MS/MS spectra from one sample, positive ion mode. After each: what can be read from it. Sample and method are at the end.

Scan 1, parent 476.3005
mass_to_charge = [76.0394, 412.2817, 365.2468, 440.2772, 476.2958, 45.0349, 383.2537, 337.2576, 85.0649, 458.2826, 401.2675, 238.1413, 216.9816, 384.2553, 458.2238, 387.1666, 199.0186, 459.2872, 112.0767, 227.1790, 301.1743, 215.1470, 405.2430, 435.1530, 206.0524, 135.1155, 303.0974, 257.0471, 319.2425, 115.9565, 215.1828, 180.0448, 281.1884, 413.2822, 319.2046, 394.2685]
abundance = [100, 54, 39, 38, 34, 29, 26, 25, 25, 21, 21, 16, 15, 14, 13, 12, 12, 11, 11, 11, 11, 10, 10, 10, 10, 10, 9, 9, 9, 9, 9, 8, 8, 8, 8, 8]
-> Composition C27H42NO6+; not identified further.
Peak assignments: 76.0394 C2H6NO2+; 85.0649 C5H9O+; 112.0767 C6H10NO+; 135.1155 C10H15+; 227.1790 C17H23+; 281.1884 C20H25O+; 319.2425 C24H31+; 337.2576 C17H37O6+; 365.2468 C25H33O2+; 384.2553 C24H34NO3+ loss of C3H8O3; 401.2675 C25H37O4+ loss of C2H5NO2; 405.2430 C27H33O3+ loss of H9NO3; 412.2817 C26H38NO3+ loss of CH2O2 + H2O; 440.2772 C27H38NO4+ loss of 2 H2O; 476.2958 C27H42NO6+ precursor
Structure candidates for C27H41NO6 [M+H]+, most likely first: CC(CCC(=O)NCC(=O)O)C1CCC2C3C(C=O)CC4CC(=O)CCC4(C)C3CC(O)C12C (in silico) 0.10; CC(CCC(=O)NCC(=O)O)C1CCC2C3C(=O)CC4CC(OC=O)CCC4(C)C3CCC12C (in silico) 0.04; CC(CCC(=O)NCC(=O)O)C1CCC2C3C(C(=O)O)CC4CC(=O)CCC4(C)C3CCC12C (in silico) 0.03; other 0.83

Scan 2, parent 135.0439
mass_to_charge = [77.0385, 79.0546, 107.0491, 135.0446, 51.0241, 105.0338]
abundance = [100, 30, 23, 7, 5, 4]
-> Composition C8H7O2+; not identified further.
Peak assignments: 51.0241 C4H3+ loss of C4H4O2; 77.0385 C6H5+ loss of C2H2O2; 79.0546 C6H7+ loss of C2O2; 107.0491 C7H7O+ loss of CO; 135.0446 C8H7O2+ precursor

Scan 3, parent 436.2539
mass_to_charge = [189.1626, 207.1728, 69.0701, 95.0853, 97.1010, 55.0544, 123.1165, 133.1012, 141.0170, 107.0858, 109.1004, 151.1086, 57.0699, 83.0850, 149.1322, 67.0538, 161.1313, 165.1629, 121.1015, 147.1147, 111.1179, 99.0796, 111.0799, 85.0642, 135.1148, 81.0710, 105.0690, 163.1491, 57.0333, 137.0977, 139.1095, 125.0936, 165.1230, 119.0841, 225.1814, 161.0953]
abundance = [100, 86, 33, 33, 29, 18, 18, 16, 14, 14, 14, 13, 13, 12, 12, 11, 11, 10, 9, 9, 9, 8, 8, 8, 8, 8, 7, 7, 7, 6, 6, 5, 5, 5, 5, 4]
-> Ion C20H38NO9+, likely [M+NH4]+ of C20H34O9; structure open.
Peak assignments: 55.0544 C4H7+; 57.0333 C3H5O+; 57.0699 C4H9+; 67.0538 C5H7+; 69.0701 C5H9+; 83.0850 C6H11+; 85.0642 C5H9O+; 95.0853 C7H11+; 97.1010 C7H13+; 99.0796 C6H11O+; 105.0690 C8H9+; 107.0858 C8H11+; 109.1004 C8H13+; 111.0799 C7H11O+; 111.1179 C8H15+; 119.0841 C9H11+; 121.1015 C9H13+; 123.1165 C9H15+; 133.1012 C10H13+; 141.0170 C6H5O4+; 149.1322 C11H17+; 161.0953 C11H13O+; 161.1313 C12H17+; 165.1629 C12H21+; 189.1626 C14H21+; 207.1728 C14H23O+

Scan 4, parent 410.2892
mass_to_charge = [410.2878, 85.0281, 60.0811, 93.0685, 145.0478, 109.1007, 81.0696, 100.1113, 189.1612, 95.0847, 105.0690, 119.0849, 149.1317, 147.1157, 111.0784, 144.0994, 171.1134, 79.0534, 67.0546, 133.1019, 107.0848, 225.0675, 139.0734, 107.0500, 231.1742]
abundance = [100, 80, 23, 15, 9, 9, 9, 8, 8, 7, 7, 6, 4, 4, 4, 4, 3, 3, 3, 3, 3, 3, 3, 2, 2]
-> Level 3: CAR 16:3;O | C23H39NO5 | [M+H]+.
Peak assignments: 60.0811 C3H10N+; 79.0534 C6H7+; 81.0696 C6H9+; 85.0281 C4H5O2+; 93.0685 C7H9+; 95.0847 C7H11+; 100.1113 C6H14N+; 105.0690 C8H9+; 109.1007 C8H13+; 119.0849 C9H11+; 147.1157 C11H15+; 149.1317 C11H17+; 410.2878 C23H40NO5+ precursor

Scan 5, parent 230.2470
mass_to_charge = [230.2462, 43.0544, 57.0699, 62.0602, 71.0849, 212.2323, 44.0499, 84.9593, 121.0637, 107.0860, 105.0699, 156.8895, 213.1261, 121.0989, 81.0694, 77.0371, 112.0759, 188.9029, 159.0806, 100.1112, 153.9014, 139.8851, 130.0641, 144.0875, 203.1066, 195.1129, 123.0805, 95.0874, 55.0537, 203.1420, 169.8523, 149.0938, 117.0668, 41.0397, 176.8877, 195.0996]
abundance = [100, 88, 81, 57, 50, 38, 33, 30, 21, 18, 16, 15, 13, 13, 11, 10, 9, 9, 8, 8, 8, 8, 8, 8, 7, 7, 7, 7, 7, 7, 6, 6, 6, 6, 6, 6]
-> Composition C14H32NO+; not identified further.
Peak assignments: 41.0397 C3H5+; 43.0544 C3H7+; 44.0499 C2H6N+; 55.0537 C4H7+; 57.0699 C4H9+; 62.0602 C2H8NO+; 71.0849 C5H11+; 81.0694 C6H9+; 100.1112 C6H14N+; 230.2462 C14H32NO+ precursor

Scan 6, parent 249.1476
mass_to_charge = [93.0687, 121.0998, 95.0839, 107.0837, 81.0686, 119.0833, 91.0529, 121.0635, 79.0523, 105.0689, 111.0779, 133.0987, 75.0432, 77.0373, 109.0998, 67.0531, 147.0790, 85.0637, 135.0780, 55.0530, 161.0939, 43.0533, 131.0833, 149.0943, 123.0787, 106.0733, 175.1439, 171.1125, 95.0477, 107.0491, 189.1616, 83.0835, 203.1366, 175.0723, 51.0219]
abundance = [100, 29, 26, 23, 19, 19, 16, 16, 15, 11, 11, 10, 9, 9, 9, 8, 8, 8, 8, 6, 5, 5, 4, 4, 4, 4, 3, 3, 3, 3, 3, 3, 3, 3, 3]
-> Ion C15H21O3+, likely [M+H]+ of C15H20O3; structure open.
Peak assignments: 43.0533 C3H7+; 55.0530 C4H7+; 67.0531 C5H7+; 75.0432 C3H7O2+; 77.0373 C6H5+; 81.0686 C6H9+; 85.0637 C5H9O+; 91.0529 C7H7+; 93.0687 C7H9+; 105.0689 C8H9+; 109.0998 C8H13+; 121.0635 C8H9O+; 121.0998 C9H13+; 147.0790 C10H11O+

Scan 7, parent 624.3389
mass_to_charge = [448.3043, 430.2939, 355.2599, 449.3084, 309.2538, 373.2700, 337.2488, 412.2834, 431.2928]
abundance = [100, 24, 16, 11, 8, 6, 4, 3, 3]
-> Ion C32H50NO11+, likely [M+H]+ of C32H49NO11; structure open.
Peak assignments: 355.2599 C24H35O2+; 373.2700 C24H37O3+; 430.2939 C26H40NO4+; 448.3043 C26H42NO5+
Structure candidates for C32H49NO11 [M+H]+, most likely first: CC(CCC(=O)NCC(=O)O)C1CCC2C3CCC4CC(OC(=O)C(O)C(O)C(O)C(O)C=O)CCC4(C)C3CC(=O)C12C (in silico) 0.12; CC(CCC(=O)NCC(=O)O)C1CCC2C3CCC4CC(OC5OC(C(=O)O)C(O)C(O)C5O)CCC4(C)C3CC(=O)C12C (in silico) 0.03; other 0.85

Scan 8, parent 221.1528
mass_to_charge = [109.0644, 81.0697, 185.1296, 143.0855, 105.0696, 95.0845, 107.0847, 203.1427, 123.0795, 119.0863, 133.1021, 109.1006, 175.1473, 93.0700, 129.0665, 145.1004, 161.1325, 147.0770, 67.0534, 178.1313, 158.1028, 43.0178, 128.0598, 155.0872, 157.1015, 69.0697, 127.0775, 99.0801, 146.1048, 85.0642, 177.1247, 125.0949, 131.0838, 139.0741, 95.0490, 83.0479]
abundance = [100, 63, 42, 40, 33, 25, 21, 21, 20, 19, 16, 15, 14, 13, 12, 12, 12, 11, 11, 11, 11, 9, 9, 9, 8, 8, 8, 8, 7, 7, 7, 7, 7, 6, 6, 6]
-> Composition C14H21O2+; not identified further.
Peak assignments: 43.0178 C2H3O+; 67.0534 C5H7+; 69.0697 C5H9+; 81.0697 C6H9+; 83.0479 C5H7O+; 85.0642 C5H9O+; 93.0700 C7H9+; 95.0490 C6H7O+; 95.0845 C7H11+; 99.0801 C6H11O+; 105.0696 C8H9+; 107.0847 C8H11+; 109.0644 C7H9O+; 109.1006 C8H13+; 119.0863 C9H11+; 123.0795 C8H11O+ loss of C6H10O; 125.0949 C8H13O+ loss of C6H8O; 133.1021 C10H13+ loss of C4H8O2; 139.0741 C8H11O2+ loss of C6H10; 143.0855 C11H11+ loss of C3H10O2; 145.1004 C11H13+ loss of C3H8O2; 157.1015 C12H13+ loss of C2H8O2; 161.1325 C12H17+ loss of C2H4O2; 175.1473 C13H19+ loss of CH2O2; 203.1427 C14H19O+ loss of H2O

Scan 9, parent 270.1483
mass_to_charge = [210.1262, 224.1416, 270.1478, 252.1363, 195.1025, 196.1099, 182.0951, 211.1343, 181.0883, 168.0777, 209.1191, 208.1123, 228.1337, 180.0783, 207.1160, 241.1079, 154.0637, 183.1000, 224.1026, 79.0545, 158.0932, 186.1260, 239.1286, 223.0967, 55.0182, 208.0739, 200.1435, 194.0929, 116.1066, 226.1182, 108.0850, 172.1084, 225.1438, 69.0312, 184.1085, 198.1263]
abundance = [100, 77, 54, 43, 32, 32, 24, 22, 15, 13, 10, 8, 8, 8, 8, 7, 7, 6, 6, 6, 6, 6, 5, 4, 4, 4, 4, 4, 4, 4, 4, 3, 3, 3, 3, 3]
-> Ion C17H20NO2+, likely [M+H]+ of C17H19NO2; structure open.
Peak assignments: 55.0182 C3H3O+; 79.0545 C6H7+; 154.0637 C11H8N+; 181.0883 C13H11N+•; 182.0951 C13H12N+ loss of C4H8O2; 186.1260 C13H16N+ loss of C4H4O2; 195.1025 C14H13N+•; 207.1160 C16H15+ loss of CH5NO2; 208.1123 C15H14N+ loss of C2H6O2; 209.1191 C15H15N+•; 210.1262 C15H16N+ loss of C2H4O2; 211.1343 C15H17N+•; 224.1416 C16H18N+ loss of CH2O2; 252.1363 C17H18NO+ loss of H2O; 270.1478 C17H20NO2+ precursor
Structure candidates, most likely first: O=C(O)CC1(c2ccc3[nH]c4c(c3c2)CCCC4)CC1 as [M+H]+ 0.11; Etodolac, CCc1cccc2c3c([nH]c12)C(CC)(CC(=O)O)OCC3 as [M+H-H2O]+ 0.09; CCc1cccc2c(C(=CC(=O)O)C3CC3)c(C)[nH]c12 as [M+H]+ 0.04; other 0.76

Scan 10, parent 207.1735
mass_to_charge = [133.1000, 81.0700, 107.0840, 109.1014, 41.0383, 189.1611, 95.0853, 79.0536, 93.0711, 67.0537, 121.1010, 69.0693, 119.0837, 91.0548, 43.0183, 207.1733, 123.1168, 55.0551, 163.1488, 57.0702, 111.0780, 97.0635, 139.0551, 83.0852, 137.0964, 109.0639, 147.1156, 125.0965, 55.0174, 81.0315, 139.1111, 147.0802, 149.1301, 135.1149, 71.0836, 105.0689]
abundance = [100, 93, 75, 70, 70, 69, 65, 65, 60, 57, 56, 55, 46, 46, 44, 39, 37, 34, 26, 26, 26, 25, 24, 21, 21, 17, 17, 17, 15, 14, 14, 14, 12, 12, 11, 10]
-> Ion C14H23O+, likely [M+H]+ of C14H22O; structure open.
Peak assignments: 41.0383 C3H5+; 43.0183 C2H3O+; 55.0174 C3H3O+; 55.0551 C4H7+; 57.0702 C4H9+; 67.0537 C5H7+; 69.0693 C5H9+; 79.0536 C6H7+; 81.0700 C6H9+; 83.0852 C6H11+; 91.0548 C7H7+; 95.0853 C7H11+; 97.0635 C6H9O+; 105.0689 C8H9+; 109.0639 C7H9O+ loss of C7H14; 109.1014 C8H13+ loss of C6H10O; 121.1010 C9H13+ loss of C5H10O; 123.1168 C9H15+ loss of C5H8O; 125.0965 C8H13O+ loss of C6H10; 133.1000 C10H13+ loss of C4H10O; 137.0964 C9H13O+ loss of C5H10; 139.1111 C9H15O+ loss of C5H8; 147.1156 C11H15+ loss of C3H8O; 163.1488 C12H19+ loss of C2H4O; 207.1733 C14H23O+ precursor

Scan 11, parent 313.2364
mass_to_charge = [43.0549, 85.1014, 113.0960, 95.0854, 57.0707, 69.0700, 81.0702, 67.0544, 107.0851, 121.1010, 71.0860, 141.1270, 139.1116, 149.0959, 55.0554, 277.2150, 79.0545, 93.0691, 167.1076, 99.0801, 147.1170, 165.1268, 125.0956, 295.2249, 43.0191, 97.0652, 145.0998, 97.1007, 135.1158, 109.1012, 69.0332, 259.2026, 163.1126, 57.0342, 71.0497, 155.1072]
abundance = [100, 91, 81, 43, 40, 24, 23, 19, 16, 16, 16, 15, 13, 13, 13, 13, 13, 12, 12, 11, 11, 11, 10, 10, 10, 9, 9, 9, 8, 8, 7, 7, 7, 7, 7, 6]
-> Composition C18H33O4+; not identified further.
Peak assignments: 43.0549 C3H7+; 57.0342 C3H5O+; 57.0707 C4H9+; 67.0544 C5H7+; 69.0332 C4H5O+; 69.0700 C5H9+; 71.0497 C4H7O+; 71.0860 C5H11+; 79.0545 C6H7+; 81.0702 C6H9+; 85.1014 C6H13+; 93.0691 C7H9+; 95.0854 C7H11+; 97.0652 C6H9O+; 97.1007 C7H13+; 99.0801 C6H11O+; 107.0851 C8H11+; 109.1012 C8H13+; 113.0960 C7H13O+; 121.1010 C9H13+; 125.0956 C8H13O+; 135.1158 C10H15+; 139.1116 C9H15O+; 141.1270 C9H17O+; 145.0998 C11H13+; 147.1170 C11H15+; 149.0959 C10H13O+; 155.1072 C9H15O2+; 163.1126 C11H15O+; 165.1268 C11H17O+; 167.1076 C10H15O2+; 277.2150 C18H29O2+ loss of 2 H2O; 295.2249 C18H31O3+ loss of H2O

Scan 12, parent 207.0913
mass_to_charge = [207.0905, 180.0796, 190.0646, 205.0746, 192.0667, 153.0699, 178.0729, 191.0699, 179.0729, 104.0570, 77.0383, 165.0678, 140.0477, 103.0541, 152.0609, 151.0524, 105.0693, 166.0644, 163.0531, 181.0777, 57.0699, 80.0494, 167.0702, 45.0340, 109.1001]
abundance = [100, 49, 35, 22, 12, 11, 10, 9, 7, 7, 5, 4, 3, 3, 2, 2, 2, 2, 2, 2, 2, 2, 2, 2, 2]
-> Composition C14H11N2+; not identified further.
Peak assignments: 77.0383 C6H5+; 103.0541 C8H7+; 153.0699 C12H9+ loss of C2H2N2; 163.0531 C13H7+ loss of CH4N2; 166.0644 C12H8N+ loss of C2H3N; 179.0729 C13H9N+•; 180.0796 C13H10N+ loss of HCN; 190.0646 C14H8N+ loss of NH3; 192.0667 C13H8N2+•; 207.0905 C14H11N2+ precursor

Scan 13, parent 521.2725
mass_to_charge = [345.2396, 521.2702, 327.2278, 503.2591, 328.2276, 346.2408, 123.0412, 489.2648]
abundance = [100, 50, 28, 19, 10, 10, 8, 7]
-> Ion C26H42NaO9+, likely [M+Na]+ of C26H42O9; structure open.
Peak assignments: 123.0412 C5H8NaO2+; 327.2278 C20H32NaO2+; 345.2396 C20H34NaO3+; 503.2591 C26H40NaO8+ loss of H2O; 521.2702 C26H42NaO9+ precursor

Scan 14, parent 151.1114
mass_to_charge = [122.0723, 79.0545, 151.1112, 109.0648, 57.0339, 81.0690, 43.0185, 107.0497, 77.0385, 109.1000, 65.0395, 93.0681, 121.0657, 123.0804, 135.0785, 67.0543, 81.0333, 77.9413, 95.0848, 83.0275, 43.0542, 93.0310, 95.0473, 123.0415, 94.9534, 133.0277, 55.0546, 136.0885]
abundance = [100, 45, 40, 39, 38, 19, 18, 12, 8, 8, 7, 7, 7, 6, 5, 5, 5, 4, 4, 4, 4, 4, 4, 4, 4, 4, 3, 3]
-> Ion C10H15O+, likely [M+H]+ of C10H14O; structure open.
Peak assignments: 43.0185 C2H3O+; 57.0339 C3H5O+ loss of C7H10; 65.0395 C5H5+ loss of C5H10O; 67.0543 C5H7+ loss of C5H8O; 77.0385 C6H5+ loss of C4H10O; 79.0545 C6H7+ loss of C4H8O; 81.0333 C5H5O+ loss of C5H10; 81.0690 C6H9+ loss of C4H6O; 95.0848 C7H11+ loss of C3H4O; 107.0497 C7H7O+ loss of C3H8; 109.0648 C7H9O+ loss of C3H6; 109.1000 C8H13+ loss of C2H2O; 121.0657 C8H9O+ loss of C2H6; 122.0723 C8H10O+•; 123.0804 C8H11O+ loss of C2H4; 151.1112 C10H15O+ precursor

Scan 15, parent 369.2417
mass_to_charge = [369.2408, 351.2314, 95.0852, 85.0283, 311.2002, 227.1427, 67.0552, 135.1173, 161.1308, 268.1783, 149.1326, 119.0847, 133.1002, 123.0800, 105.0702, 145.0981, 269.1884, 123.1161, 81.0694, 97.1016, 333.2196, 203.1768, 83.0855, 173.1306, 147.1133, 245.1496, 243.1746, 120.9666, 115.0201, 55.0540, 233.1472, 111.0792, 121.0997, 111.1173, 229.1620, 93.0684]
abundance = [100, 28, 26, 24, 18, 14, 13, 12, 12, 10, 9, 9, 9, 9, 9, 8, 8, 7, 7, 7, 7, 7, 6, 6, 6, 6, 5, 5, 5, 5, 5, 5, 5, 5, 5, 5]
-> Ion formula probably C24H33O3+.
Peak assignments: 55.0540 C4H7+; 67.0552 C5H7+; 81.0694 C6H9+; 83.0855 C6H11+; 85.0283 C4H5O2+; 95.0852 C7H11+; 97.1016 C7H13+; 105.0702 C8H9+; 111.0792 C7H11O+; 111.1173 C8H15+; 119.0847 C9H11+; 121.0997 C9H13+; 123.0800 C8H11O+; 123.1161 C9H15+; 133.1002 C10H13+; 135.1173 C10H15+; 149.1326 C11H17+; 227.1427 C16H19O+; 243.1746 C17H23O+; 269.1884 C19H25O+; 311.2002 C21H27O2+ loss of C3H6O; 333.2196 C24H29O+ loss of 2 H2O; 351.2314 C24H31O2+ loss of H2O; 369.2408 C24H33O3+ precursor

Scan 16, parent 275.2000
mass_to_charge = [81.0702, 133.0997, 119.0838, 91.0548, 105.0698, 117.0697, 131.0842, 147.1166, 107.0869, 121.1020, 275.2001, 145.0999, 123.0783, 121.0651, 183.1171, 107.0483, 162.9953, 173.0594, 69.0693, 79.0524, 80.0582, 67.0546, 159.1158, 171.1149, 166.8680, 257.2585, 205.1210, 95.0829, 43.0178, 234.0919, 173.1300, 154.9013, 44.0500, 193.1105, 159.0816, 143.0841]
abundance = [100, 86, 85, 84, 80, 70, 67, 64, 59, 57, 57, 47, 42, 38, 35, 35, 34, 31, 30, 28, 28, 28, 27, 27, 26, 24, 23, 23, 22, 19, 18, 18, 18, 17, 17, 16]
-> Composition C18H27O2+; not identified further.
Peak assignments: 43.0178 C2H3O+; 67.0546 C5H7+; 69.0693 C5H9+; 81.0702 C6H9+; 91.0548 C7H7+; 105.0698 C8H9+; 107.0483 C7H7O+; 117.0697 C9H9+; 121.0651 C8H9O+; 121.1020 C9H13+; 131.0842 C10H11+; 133.0997 C10H13+; 143.0841 C11H11+; 145.0999 C11H13+; 147.1166 C11H15+; 159.1158 C12H15+; 205.1210 C13H17O2+ loss of C5H10; 275.2001 C18H27O2+ precursor

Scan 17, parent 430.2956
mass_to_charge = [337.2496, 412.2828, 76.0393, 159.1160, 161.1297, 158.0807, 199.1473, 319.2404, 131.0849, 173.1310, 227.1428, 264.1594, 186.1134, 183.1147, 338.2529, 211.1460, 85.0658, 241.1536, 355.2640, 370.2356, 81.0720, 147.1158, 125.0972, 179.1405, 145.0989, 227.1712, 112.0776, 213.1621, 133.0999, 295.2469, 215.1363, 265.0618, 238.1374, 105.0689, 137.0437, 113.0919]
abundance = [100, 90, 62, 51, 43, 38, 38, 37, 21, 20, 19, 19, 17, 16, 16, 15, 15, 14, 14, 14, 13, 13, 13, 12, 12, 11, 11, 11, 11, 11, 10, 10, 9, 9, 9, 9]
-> Composition C26H40NO4+; not identified further.
Peak assignments: 76.0393 C2H6NO2+; 85.0658 C5H9O+; 105.0689 C8H9+; 131.0849 C10H11+; 133.0999 C10H13+; 147.1158 C11H15+; 158.0807 C7H12NO3+; 159.1160 C12H15+; 173.1310 C13H17+; 186.1134 C9H16NO3+; 199.1473 C15H19+; 211.1460 C16H19+; 213.1621 C16H21+; 227.1428 C16H19O+; 264.1594 C15H22NO3+; 319.2404 C24H31+; 337.2496 C24H33O+ loss of C2H7NO3; 355.2640 C24H35O2+ loss of C2H5NO2; 370.2356 C23H32NO3+ loss of C3H8O; 412.2828 C26H38NO3+ loss of H2O

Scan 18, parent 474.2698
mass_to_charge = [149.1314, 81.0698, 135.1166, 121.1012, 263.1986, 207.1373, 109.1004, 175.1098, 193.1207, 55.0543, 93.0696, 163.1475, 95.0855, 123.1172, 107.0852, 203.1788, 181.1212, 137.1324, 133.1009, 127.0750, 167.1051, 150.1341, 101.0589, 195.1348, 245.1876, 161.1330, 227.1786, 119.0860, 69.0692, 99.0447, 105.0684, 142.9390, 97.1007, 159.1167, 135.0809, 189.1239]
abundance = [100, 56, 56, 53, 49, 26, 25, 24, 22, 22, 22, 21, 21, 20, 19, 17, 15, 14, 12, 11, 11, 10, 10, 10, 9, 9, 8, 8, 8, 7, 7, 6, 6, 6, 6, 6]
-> Ion C23H40NO9+, likely [M+NH4]+ of C23H36O9; structure open.
Peak assignments: 55.0543 C4H7+; 69.0692 C5H9+; 81.0698 C6H9+; 93.0696 C7H9+; 95.0855 C7H11+; 97.1007 C7H13+; 99.0447 C5H7O2+; 101.0589 C5H9O2+; 105.0684 C8H9+; 107.0852 C8H11+; 109.1004 C8H13+; 119.0860 C9H11+; 121.1012 C9H13+; 123.1172 C9H15+; 127.0750 C7H11O2+; 133.1009 C10H13+; 135.0809 C9H11O+; 135.1166 C10H15+; 137.1324 C10H17+; 149.1314 C11H17+; 159.1167 C12H15+; 161.1330 C12H17+; 163.1475 C12H19+; 167.1051 C10H15O2+; 181.1212 C11H17O2+; 193.1207 C12H17O2+; 203.1788 C15H23+; 207.1373 C13H19O2+; 227.1786 C17H23+; 245.1876 C17H25O+; 263.1986 C17H27O2+

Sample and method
Source: Homo sapiens
MS platform: 6545 Q-TOF LC/MS
Data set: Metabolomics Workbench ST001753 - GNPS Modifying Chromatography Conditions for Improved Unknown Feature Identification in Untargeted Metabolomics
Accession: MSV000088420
